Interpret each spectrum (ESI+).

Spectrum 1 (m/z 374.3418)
{"ions": [[91.054,0.41,"C7H7+"],[109.101,0.16,"C8H13+"],[153.127,0.16,"C10H17O+"],[155.143,0.21,"C10H19O+"],[184.206,0.46,"C12H26N+"],[186.222,0.24,"C12H28N+"],[189.104,0.36],[239.237,0.93,"C16H31O+"],[268.300,0.16,"C18H38N+"],[374.343,1.00,"C25H44NO+ (precursor)"]]}
-> Likely formula C25H44NO ([M]+, ion C25H44NO+). Class: Benzene and substituted derivatives. Estimated probability 0.71. RT = 629 s

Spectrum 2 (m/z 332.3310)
{"ions": [[91.054,1.00,"C7H7+"],[119.086,0.13,"C9H11+"],[136.112,0.46,"C9H14N+"],[156.175,0.14,"C10H22N+"],[184.206,0.13,"C12H26N+"],[192.151,0.07],[220.183,0.09],[240.269,0.33,"C16H34N+ (loss of C7H8)"],[291.224,0.07],[296.331,0.31]]}
-> The ion is C23H42N+. Estimated probability 1.00. RT = 634 s

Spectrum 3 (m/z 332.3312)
{"ions": [[91.054,1.00,"C7H7+"],[119.086,0.32,"C9H11+"],[136.112,0.67,"C9H14N+"],[156.175,0.43,"C10H22N+"],[158.190,0.20,"C10H24N+"],[184.206,0.42,"C12H26N+"],[186.221,0.16,"C12H28N+"],[192.148,0.06],[220.178,0.07],[240.263,0.32]]}
-> The ion is C23H42N+. Estimated probability 1.00. RT = 646 s

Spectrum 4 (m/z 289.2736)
{"ions": [[85.101,0.41,"C6H13+"],[89.060,0.85],[103.039,0.19],[107.070,1.00,"C4H11O3+"],[117.055,0.46],[130.086,0.08],[135.065,0.13]]}
-> Likely formula C17H36O3 ([M+H]+, ion C17H37O3+). Estimated probability 0.95. RT = 663 s.
Chance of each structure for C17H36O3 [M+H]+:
- 2-(2-tridecoxyethoxy)ethanol, CCCCCCCCCCCCCOCCOCCO: 43%
- 2-[2-(11-methyldodecoxy)ethoxy]ethanol, CC(C)CCCCCCCCCCOCCOCCO: 8%
- not listed: 49%

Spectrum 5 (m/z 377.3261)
{"ions": [[85.101,0.15,"C6H13+"],[89.060,1.00],[107.070,0.08,"C4H11O3+"],[130.086,0.07],[133.086,0.51],[151.097,0.08,"C6H15O4+"],[177.112,0.09],[195.123,0.56,"C8H19O5+"],[377.326,0.04,"C21H45O5+ (precursor)"]]}
-> The ion is C21H45O5+. Class: Organooxygen compounds. Estimated probability 1.00. RT = 664 s

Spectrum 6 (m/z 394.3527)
{"ions": [[85.101,0.13,"C6H13+"],[89.060,0.96],[107.070,0.07,"C4H11O3+"],[133.086,0.58],[151.096,0.14,"C6H15O4+"],[177.112,0.12],[195.123,1.00,"C8H19O5+"],[227.201,0.09],[358.324,0.07],[377.327,0.23]]}
-> Likely formula C21H44O5 ([M+NH4]+, ion C21H48NO5+). Class: Organooxygen compounds. Estimated probability 0.95. RT = 665 s.
Chance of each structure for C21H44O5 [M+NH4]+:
- 2-[2-[2-(2-tridecoxyethoxy)ethoxy]ethoxy]ethanol, CCCCCCCCCCCCCOCCOCCOCCOCCO: 13%
- 2-[2-[2-(2-tridecan-7-yloxyethoxy)ethoxy]ethoxy]ethanol, CCCCCCC(CCCCCC)OCCOCCOCCOCCO: 6%
- CCCCCCCCCCCC(C)OCCOCCOCCOCCO (in silico): 4%
- not listed: 77%

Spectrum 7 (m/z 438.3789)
{"ions": [[85.101,0.16,"C6H13+"],[89.060,1.00],[109.101,0.09,"C8H13+"],[130.086,0.07],[133.086,0.59],[151.097,0.06,"C6H15O4+"],[177.112,0.11],[239.149,0.28,"C10H23O6+"],[271.264,0.05],[421.352,0.35,"C23H49O6+ (loss of NH3)"]]}
-> Likely formula C23H48O6 ([M+NH4]+, ion C23H52NO6+). Class: Organooxygen compounds. Estimated probability 0.97. RT = 667 s.
Chance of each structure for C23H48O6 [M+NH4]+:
- 2-[2-[2-[2-(2-tridecoxyethoxy)ethoxy]ethoxy]ethoxy]ethanol, CCCCCCCCCCCCCOCCOCCOCCOCCOCCO: 30%
- not listed: 70%

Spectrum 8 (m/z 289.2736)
{"ions": [[84.987,0.04],[85.101,0.30,"C6H13+"],[89.060,0.80],[107.070,1.00,"C4H11O3+"],[130.086,0.11],[133.077,0.05],[173.133,0.07]]}
-> Likely formula C17H36O3 ([M+H]+, ion C17H37O3+). Estimated probability 0.96. RT = 670 s.
Chance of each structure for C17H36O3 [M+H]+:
- 2-(2-tridecoxyethoxy)ethanol, CCCCCCCCCCCCCOCCOCCO: 39%
- 2-[2-(11-methyldodecoxy)ethoxy]ethanol, CC(C)CCCCCCCCCCOCCOCCO: 4%
- not listed: 57%

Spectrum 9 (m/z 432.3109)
{"ions": [[95.049,0.09,"C6H7O+"],[98.096,0.09,"C6H12N+"],[109.101,0.15,"C8H13+"],[121.101,0.11,"C9H13+"],[147.080,0.12,"C10H11O+"],[151.112,0.11,"C10H15O+"],[192.139,0.10,"C12H18NO+"],[396.290,0.19,"C26H38NO2+ (loss of 2 H2O)"],[414.300,1.00,"C26H40NO3+ (loss of H2O)"],[432.311,0.69,"C26H42NO4+ (precursor)"]]}
-> The ion is C26H42NO4+. Estimated probability 1.00. RT = 684 s

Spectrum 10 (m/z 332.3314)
{"ions": [[91.054,0.33,"C7H7+"],[136.112,0.03,"C9H14N+"],[240.269,0.19,"C16H34N+ (loss of C7H8)"],[296.332,0.01],[332.333,1.00,"C23H42N+ (precursor)"]]}
-> The ion is C23H42N+. Estimated probability 1.00. RT = 688 s

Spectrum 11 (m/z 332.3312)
{"ions": [[91.054,0.41,"C7H7+"],[136.112,0.03,"C9H14N+"],[240.268,0.24,"C16H34N+ (loss of C7H8)"],[296.332,0.02],[332.332,1.00,"C23H42N+ (precursor)"]]}
-> The ion is C23H42N+. Class: Benzene and substituted derivatives. Estimated probability 1.00. RT = 693 s

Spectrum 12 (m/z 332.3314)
{"ions": [[91.054,0.31,"C7H7+"],[136.112,0.01,"C9H14N+"],[240.268,0.21,"C16H34N+ (loss of C7H8)"],[332.332,1.00,"C23H42N+ (precursor)"]]}
-> The ion is C23H42N+. Estimated probability 1.00. RT = 698 s

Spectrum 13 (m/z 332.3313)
{"ions": [[91.054,0.37,"C7H7+"],[240.269,0.22,"C16H34N+ (loss of C7H8)"],[332.332,1.00,"C23H42N+ (precursor)"]]}
-> The ion is C23H42N+. Class: Benzene and substituted derivatives. Estimated probability 1.00. RT = 709 s

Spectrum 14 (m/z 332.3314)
{"ions": [[91.054,0.35,"C7H7+"],[240.268,0.22,"C16H34N+ (loss of C7H8)"],[332.331,1.00,"C23H42N+ (precursor)"]]}
-> The ion is C23H42N+. Estimated probability 1.00. RT = 714 s

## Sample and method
Source given for the study: environmental samples
MS platform: Q Exactive
Preparation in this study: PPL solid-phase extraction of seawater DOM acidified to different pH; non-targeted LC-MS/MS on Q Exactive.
Material: seawater dissolved organic matter
Setting: coastal pier, seawater
Extract: PPL solid-phase extraction at pH 5
Treatment: sample pH 5 before extraction
Title: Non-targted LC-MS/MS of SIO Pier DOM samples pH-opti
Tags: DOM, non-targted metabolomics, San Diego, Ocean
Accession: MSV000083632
